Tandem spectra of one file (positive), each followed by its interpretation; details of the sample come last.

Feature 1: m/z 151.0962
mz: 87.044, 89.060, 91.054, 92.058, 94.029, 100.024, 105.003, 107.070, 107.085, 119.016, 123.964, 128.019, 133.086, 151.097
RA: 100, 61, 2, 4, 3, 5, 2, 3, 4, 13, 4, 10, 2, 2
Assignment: Ion formula C6H15O4+; adduct and structure open. Likely class: Organooxygen compounds. Confidence 1.00. RT 33 s.
Peak formulas, by exact mass: 151.097 = precursor; 89.060 = C4H9O2+ (loss of C2H6O2); 87.044 = C4H7O2+ (loss of C2H8O2)

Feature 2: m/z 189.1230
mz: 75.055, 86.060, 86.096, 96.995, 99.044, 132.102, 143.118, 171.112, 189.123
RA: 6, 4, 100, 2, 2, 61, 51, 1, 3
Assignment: Ion C8H17N2O3+, likely [M+H]+ of C8H16N2O3; structure open. Likely class: Carboxylic acids and derivatives. Confidence 0.98. RT 34 s.
Ranked candidates for C8H16N2O3 [M+H]+: Gly-Ile, CCC(C)C(NC(=O)CN)C(=O)O 0.16; Gly-Leu, CC(C)CC(NC(=O)CN)C(=O)O 0.12; other 0.72
Peak formulas, by exact mass: 189.123 = precursor; 143.118 = C7H15N2O+ (loss of CH2O2); 132.102 = C6H14NO2+ (loss of C2H3NO); 86.096 = C5H12N+; 86.060 = C4H8NO+; 75.055 = C2H7N2O+

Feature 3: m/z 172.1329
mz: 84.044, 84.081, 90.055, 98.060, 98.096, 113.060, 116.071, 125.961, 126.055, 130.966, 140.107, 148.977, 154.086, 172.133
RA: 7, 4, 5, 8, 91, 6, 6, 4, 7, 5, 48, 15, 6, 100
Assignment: Ion formula C9H18NO2+; adduct and structure open. Possibly formed in the source. Confidence 0.99. RT 35 s.
Peak formulas, by exact mass: 172.133 = precursor; 140.107 = C8H14NO+ (loss of CH4O); 116.071 = C5H10NO2+ (loss of C4H8); 113.060 = C6H9O2+ (loss of C3H9N); 98.096 = C6H12N+ (loss of C3H6O2); 98.060 = C5H8NO+ (loss of C4H10O); 90.055 = C3H8NO2+ (loss of C6H10); 84.081 = C5H10N+ (loss of C4H8O2); 84.044 = C4H6NO+ (loss of C5H12O)

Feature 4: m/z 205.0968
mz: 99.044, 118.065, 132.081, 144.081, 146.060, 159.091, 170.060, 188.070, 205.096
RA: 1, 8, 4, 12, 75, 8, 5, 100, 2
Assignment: Putatively Tryptophan (C11H12N2O2, [M+H]+): NC(Cc1c[nH]c2ccccc12)C(=O)O The spectrum does not separate it from O=C(O)CNCc1c[nH]c2ccccc12. Belongs to Organoheterocyclic compounds / Indoles and derivatives. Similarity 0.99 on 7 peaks. RT 46 s.
Peak formulas, by exact mass: 205.096 = precursor; 188.070 = C11H10NO2+ (loss of NH3); 170.060 = C11H8NO+ (loss of H2O + NH3); 159.091 = C10H11N2+ (loss of CH2O2); 146.060 = C9H8NO+ (loss of C2H5NO); 144.081 = C10H10N+ (loss of CH3NO2); 132.081 = C9H10N+ (loss of C2H3NO2); 118.065 = C8H8N+ (loss of C3H5NO2)

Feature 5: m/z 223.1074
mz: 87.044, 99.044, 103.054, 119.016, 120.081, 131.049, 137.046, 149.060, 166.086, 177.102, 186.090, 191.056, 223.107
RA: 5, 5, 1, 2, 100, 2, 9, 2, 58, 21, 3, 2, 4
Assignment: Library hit: Glycyl-L-phenylalanine; C11H14N2O3; [M+H]+; NCC(=O)NC(Cc1ccccc1)C(=O)O. Class: Organic acids and derivatives / Carboxylic acids and derivatives. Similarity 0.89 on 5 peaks. RT 46 s.
Peak formulas, by exact mass: 223.107 = precursor; 177.102 = C10H13N2O+ (loss of CH2O2); 166.086 = C9H12NO2+ (piece *NC(Cc1ccccc1)C(=O)O); 149.060 = C9H9O2+ (piece *C(Cc1ccccc1)C(=O)O); 131.049 = C9H7O+ (loss of C2H8N2O2); 120.081 = C8H10N+ phenylalanine immonium; 103.054 = C8H7+

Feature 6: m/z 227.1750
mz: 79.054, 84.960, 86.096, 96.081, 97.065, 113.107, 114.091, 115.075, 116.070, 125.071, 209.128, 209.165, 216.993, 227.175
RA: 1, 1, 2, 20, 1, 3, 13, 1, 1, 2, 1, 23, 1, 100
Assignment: Ion formula C12H23N2O2+; adduct and structure open. Confidence 0.99. RT 48 s.
Peak formulas, by exact mass: 227.175 = precursor; 209.165 = C12H21N2O+ (loss of H2O); 125.071 = C6H9N2O+; 116.070 = C5H10NO2+; 114.091 = C6H12NO+; 113.107 = C6H13N2+; 97.065 = C6H9O+; 96.081 = C6H10N+; 86.096 = C5H12N+; 79.054 = C6H7+

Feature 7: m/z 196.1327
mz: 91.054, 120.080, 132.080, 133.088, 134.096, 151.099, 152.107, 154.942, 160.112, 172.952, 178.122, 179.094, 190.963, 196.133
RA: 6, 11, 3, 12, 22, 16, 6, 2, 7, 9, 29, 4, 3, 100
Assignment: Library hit: 2,2'-[(4-Methylphenyl)imino]diethanol; C11H17NO2; [M+H]+; c1cc(C)ccc1N(CCO)CCO. RT 54 s.
Peak formulas, by exact mass: 196.133 = precursor; 178.122 = C11H16NO+ (loss of H2O); 160.112 = C11H14N+ (loss of 2 H2O); 152.107 = C9H14NO+ (loss of C2H4O); 151.099 = C9H13NO+•; 134.096 = C9H12N+ (loss of C2H6O2); 132.080 = C9H10N+ (loss of C2H8O2); 120.080 = C8H10N+ (loss of C3H8O2); 91.054 = C7H7+ (piece *c1ccc(C)cc1)

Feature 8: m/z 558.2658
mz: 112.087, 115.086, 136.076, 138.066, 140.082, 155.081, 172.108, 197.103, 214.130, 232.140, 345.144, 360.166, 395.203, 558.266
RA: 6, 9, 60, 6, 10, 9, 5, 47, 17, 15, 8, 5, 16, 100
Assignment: Ion C26H36N7O7+, likely [M+H]+ of C26H35N7O7; structure open. Likely class: Polypeptides. Confidence 1.00. RT 58 s.
Ranked candidates for C26H35N7O7 [M+H]+: N=C(N)NCCCC(NC(=O)CN)C(=O)NC(Cc1ccc(O)cc1)C(=O)NC(Cc1ccc(O)cc1)C(=O)O (in silico) 0.13; other 0.87
Peak formulas, by exact mass: 558.266 = precursor; 395.203 = C17H27N6O5+; 360.166 = C17H22N5O4+; 345.144 = C18H21N2O5+; 232.140 = C8H18N5O3+; 214.130 = C8H16N5O2+; 197.103 = C8H13N4O2+; 172.108 = C7H14N3O2+; 155.081 = C7H11N2O2+; 140.082 = C6H10N3O+; 138.066 = C6H8N3O+; 136.076 = C8H10NO+; 115.086 = C5H11N2O+; 112.087 = C5H10N3+

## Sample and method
Organism or sample type: Homo sapiens
MS platform: Q Exactive
This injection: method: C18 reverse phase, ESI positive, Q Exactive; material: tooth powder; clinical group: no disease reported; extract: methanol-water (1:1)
Study: phase2 1000 teeth
Accession: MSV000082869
